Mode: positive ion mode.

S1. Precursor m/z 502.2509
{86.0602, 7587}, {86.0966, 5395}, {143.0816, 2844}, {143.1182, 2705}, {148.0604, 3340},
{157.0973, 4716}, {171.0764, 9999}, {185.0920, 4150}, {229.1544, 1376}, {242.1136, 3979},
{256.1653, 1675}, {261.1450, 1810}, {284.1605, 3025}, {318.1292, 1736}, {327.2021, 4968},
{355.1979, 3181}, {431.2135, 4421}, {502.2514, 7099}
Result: Likely formula C21H35N5O9 ([M+H]+, ion C21H36N5O9+). Retention 1.1 min.
Assigned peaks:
502.2514: C21H36N5O9+ (precursor)
431.2135: C18H31N4O8+ (loss of C3H5NO)
355.1979: C16H27N4O5+
318.1292: C12H20N3O7+
284.1605: C13H22N3O4+
261.1450: C11H21N2O5+
256.1653: C12H22N3O3+
242.1136: C10H16N3O4+
229.1544: C11H21N2O3+
185.0920: C8H13N2O3+
171.0764: C7H11N2O3+
157.0973: C7H13N2O2+
148.0604: C5H10NO4+
143.1182: C7H15N2O+
143.0816: C6H11N2O2+
86.0966: C5H12N+
86.0602: C4H8NO+

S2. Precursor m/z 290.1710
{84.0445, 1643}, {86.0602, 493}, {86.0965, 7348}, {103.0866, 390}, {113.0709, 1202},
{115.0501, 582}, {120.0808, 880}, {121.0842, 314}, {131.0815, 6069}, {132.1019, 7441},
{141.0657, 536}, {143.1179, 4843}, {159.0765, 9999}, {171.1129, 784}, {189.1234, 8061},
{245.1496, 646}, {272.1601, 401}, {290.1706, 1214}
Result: Likely formula C12H23N3O5 ([M+H]+, ion C12H24N3O5+). Likely class: Carboxylic acids and derivatives. Retention 1.1 min.
Assigned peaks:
290.1706: C12H24N3O5+ (precursor)
272.1601: C12H22N3O4+ (loss of H2O)
245.1496: C11H21N2O4+ (loss of CH3NO)
189.1234: C8H17N2O3+
171.1129: C8H15N2O2+
159.0765: C6H11N2O3+
143.1179: C7H15N2O+
141.0657: C6H9N2O2+
132.1019: C6H14NO2+
131.0815: C5H11N2O2+
120.0808: C8H10N+
115.0501: C4H7N2O2+
113.0709: C5H9N2O+
86.0965: C5H12N+
86.0602: C4H8NO+
84.0445: C4H6NO+
Possible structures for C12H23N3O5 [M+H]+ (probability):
6% Thr-Gly-Leu, CC(C)CC(NC(=O)CNC(=O)C(N)C(C)O)C(=O)O
4% Thr-Gly-Ile, CCC(C)C(NC(=O)CNC(=O)C(N)C(C)O)C(=O)O
90% none of these

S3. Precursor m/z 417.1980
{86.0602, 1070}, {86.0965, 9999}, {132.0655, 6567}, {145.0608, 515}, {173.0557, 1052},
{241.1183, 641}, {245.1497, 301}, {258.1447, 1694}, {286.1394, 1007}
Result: Likely formula C17H28N4O8 ([M+H]+, ion C17H29N4O8+). Likely class: Carboxylic acids and derivatives. Retention 1.2 min.
Assigned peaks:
286.1394: C12H20N3O5+
258.1447: C11H20N3O4+
241.1183: C11H17N2O4+
173.0557: C6H9N2O4+
145.0608: C5H9N2O3+
132.0655: C5H10NO3+
86.0965: C5H12N+
86.0602: C4H8NO+
Possible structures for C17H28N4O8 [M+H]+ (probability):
15% CCC(C)C(NC(=O)C(CC(=O)O)NC(=O)CN)C(=O)N1CC(O)CC1C(=O)O (in silico)
4% CC(C)CC(NC(=O)C(CC(=O)O)NC(=O)CN)C(=O)N1CC(O)CC1C(=O)O (in silico)
81% none of these

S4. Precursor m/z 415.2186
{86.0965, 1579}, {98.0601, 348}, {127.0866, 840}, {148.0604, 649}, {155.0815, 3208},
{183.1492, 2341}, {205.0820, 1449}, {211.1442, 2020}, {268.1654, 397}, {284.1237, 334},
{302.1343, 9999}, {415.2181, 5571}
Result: Likely formula C18H30N4O7 ([M+H]+, ion C18H31N4O7+). Likely class: Polypeptides. Retention 1.3 min.
Assigned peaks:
415.2181: C18H31N4O7+ (precursor)
302.1343: C12H20N3O6+
211.1442: C11H19N2O2+
205.0820: C7H13N2O5+
183.1492: C10H19N2O+
155.0815: C7H11N2O2+
148.0604: C5H10NO4+
127.0866: C6H11N2O+
86.0965: C5H12N+
Possible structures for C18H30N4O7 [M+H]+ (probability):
7% CCC(C)C(N)C(=O)N1CCCC1C(=O)NCC(=O)NC(CCC(=O)O)C(=O)O (in silico)
6% CC(C)CC(N)C(=O)N1CCCC1C(=O)NCC(=O)NC(CCC(=O)O)C(=O)O (in silico)
87% none of these

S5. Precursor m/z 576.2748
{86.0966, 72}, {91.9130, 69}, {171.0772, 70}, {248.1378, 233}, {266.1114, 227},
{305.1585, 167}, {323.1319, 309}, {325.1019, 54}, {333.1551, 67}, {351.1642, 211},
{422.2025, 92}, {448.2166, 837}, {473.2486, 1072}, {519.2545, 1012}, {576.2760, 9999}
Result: Likely formula C24H39N7O8 ([M+Na]+, ion C24H39N7NaO8+). Likely class: Polypeptides. Retention 1.3 min.
Assigned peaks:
576.2760: C24H39N7NaO8+ (precursor)
473.2486: C21H34N6NaO5+
351.1642: C14H24N4NaO5+
266.1114: C10H17N3NaO4+
86.0966: C5H12N+

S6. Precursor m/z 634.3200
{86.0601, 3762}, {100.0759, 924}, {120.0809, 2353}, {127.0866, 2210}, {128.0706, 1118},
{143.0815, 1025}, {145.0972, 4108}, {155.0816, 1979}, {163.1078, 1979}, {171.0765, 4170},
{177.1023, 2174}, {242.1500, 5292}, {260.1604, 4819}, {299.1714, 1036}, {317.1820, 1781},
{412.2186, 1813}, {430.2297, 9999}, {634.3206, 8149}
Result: Likely formula C29H43N7O9 ([M+H]+, ion C29H44N7O9+). Likely class: Carboxylic acids and derivatives. Retention 1.3 min.
Assigned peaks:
634.3206: C29H44N7O9+ (precursor)
430.2297: C18H32N5O7+
412.2186: C18H30N5O6+
317.1820: C13H25N4O5+
260.1604: C11H22N3O4+
242.1500: C11H20N3O3+
177.1023: C10H13N2O+
171.0765: C7H11N2O3+
163.1078: C6H15N2O3+
155.0816: C7H11N2O2+
145.0972: C6H13N2O2+
143.0815: C6H11N2O2+
128.0706: C6H10NO2+
127.0866: C6H11N2O+
120.0809: C8H10N+
100.0759: C5H10NO+
86.0601: C4H8NO+

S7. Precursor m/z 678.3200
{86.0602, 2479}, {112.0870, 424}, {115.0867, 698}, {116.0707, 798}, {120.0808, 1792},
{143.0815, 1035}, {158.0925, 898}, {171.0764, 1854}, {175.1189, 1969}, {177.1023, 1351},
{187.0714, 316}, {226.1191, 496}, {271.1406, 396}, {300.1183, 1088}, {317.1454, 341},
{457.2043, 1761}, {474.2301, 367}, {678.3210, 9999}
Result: Likely formula C29H43N9O10 ([M+H]+, ion C29H44N9O10+). Retention 1.4 min.
Assigned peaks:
678.3210: C29H44N9O10+ (precursor)
474.2301: C18H32N7O8+
457.2043: C18H29N6O8+
300.1183: C12H18N3O6+
226.1191: C10H16N3O3+
187.0714: C7H11N2O4+
177.1023: C10H13N2O+
175.1189: C6H15N4O2+
171.0764: C7H11N2O3+
158.0925: C6H12N3O2+
143.0815: C6H11N2O2+
120.0808: C8H10N+
116.0707: C5H10NO2+
115.0867: C5H11N2O+
112.0870: C5H10N3+
86.0602: C4H8NO+
Possible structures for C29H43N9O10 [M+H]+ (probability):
16% NCC(=O)NC(Cc1ccccc1)C(=O)N1CC(O)CC1C(=O)NCC(=O)NC(CCC(=O)O)C(=O)NC(CCCN=C(N)N)C(=O)O
84% none of these

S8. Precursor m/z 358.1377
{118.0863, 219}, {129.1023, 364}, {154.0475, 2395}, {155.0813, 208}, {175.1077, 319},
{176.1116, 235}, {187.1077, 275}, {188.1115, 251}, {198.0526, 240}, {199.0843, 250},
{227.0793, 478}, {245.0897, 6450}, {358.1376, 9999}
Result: Likely formula C16H21N3O5 ([M+Na]+, ion C16H21N3NaO5+). Likely class: Carboxylic acids and derivatives. Another ion of the same compound would help confirm this. Retention 1.4 min.
Assigned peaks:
358.1376: C16H21N3NaO5+ (precursor)
245.0897: C11H14N2NaO3+
227.0793: C11H12N2NaO2+
187.1077: C8H15N2O3+
175.1077: C7H15N2O3+
154.0475: C5H9NNaO3+
129.1023: C6H13N2O+

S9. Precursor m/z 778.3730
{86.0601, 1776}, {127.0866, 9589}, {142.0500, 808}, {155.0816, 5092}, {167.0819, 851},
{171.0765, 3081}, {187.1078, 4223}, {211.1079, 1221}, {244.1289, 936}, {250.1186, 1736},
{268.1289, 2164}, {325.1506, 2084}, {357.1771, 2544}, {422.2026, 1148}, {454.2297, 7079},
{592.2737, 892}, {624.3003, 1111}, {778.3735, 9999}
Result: Likely formula C34H51N9O12 ([M+H]+, ion C34H52N9O12+). Likely class: Polypeptides. Retention 1.4 min.
Assigned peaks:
778.3735: C34H52N9O12+ (precursor)
268.1289: C12H18N3O4+
250.1186: C12H16N3O3+
244.1289: C10H18N3O4+
211.1079: C10H15N2O3+
187.1078: C8H15N2O3+
171.0765: C7H11N2O3+
167.0819: C8H11N2O2+
155.0816: C7H11N2O2+
142.0500: C6H8NO3+
127.0866: C6H11N2O+
86.0601: C4H8NO+
Possible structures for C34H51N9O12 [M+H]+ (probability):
18% CC(NC(=O)C1CCCN1C(=O)CNC(=O)C1CC(O)CN1C(=O)C1CCCN1C(=O)CNC(=O)C1CC(O)CN1C(=O)C1CCCN1C(=O)CN)C(=O)O (in silico)
82% none of these

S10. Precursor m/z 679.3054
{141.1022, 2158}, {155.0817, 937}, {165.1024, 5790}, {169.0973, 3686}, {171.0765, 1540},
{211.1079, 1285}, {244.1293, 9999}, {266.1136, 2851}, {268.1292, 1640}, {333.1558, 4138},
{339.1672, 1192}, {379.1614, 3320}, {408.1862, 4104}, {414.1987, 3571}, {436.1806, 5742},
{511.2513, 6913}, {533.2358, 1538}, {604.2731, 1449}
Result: Likely formula C29H42N8O11 ([M+H]+, ion C29H43N8O11+). Retention 1.4 min.
Assigned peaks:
604.2731: C27H38N7O9+ (loss of C2H5NO2)
533.2358: C24H33N6O8+
511.2513: C22H35N6O8+
408.1862: C17H30NO10+
268.1292: C12H18N3O4+
266.1136: C12H16N3O4+
244.1293: C10H18N3O4+
211.1079: C10H15N2O3+
171.0765: C7H11N2O3+
169.0973: C8H13N2O2+
165.1024: C9H13N2O+
155.0817: C7H11N2O2+
141.1022: C7H13N2O+

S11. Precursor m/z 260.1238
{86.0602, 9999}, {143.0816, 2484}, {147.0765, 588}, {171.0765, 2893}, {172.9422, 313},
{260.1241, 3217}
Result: The ion is C10H18N3O5+. Likely class: Carboxylic acids and derivatives. Retention 1.5 min.
Assigned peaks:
260.1241: C10H18N3O5+ (precursor)
171.0765: C7H11N2O3+ (loss of C3H7NO2)
147.0765: C5H11N2O3+
143.0816: C6H11N2O2+
86.0602: C4H8NO+

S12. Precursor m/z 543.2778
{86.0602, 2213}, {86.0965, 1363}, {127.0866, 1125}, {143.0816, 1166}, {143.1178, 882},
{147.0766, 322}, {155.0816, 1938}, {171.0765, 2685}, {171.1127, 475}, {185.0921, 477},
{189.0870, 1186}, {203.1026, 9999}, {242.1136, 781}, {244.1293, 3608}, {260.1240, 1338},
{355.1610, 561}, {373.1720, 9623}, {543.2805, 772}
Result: Likely formula C23H38N6O9 ([M+H]+, ion C23H39N6O9+). Retention 1.5 min.
Assigned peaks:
543.2805: C23H39N6O9+ (precursor)
373.1720: C15H25N4O7+
355.1610: C15H23N4O6+
260.1240: C10H18N3O5+
244.1293: C10H18N3O4+
242.1136: C10H16N3O4+
203.1026: C8H15N2O4+
189.0870: C7H13N2O4+
185.0921: C8H13N2O3+
171.1127: C8H15N2O2+
171.0765: C7H11N2O3+
155.0816: C7H11N2O2+
143.1178: C7H15N2O+
143.0816: C6H11N2O2+
127.0866: C6H11N2O+
86.0965: C5H12N+
86.0602: C4H8NO+

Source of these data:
Sample origin: Pseudomonas sp. 1606
Instrument: Q Exactive
Preparation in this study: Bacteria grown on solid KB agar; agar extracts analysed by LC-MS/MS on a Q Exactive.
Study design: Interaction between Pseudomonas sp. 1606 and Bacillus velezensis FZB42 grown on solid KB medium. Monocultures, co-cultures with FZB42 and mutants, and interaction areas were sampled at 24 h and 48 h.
Time: 48 h
Study: Pseud Bac interaction
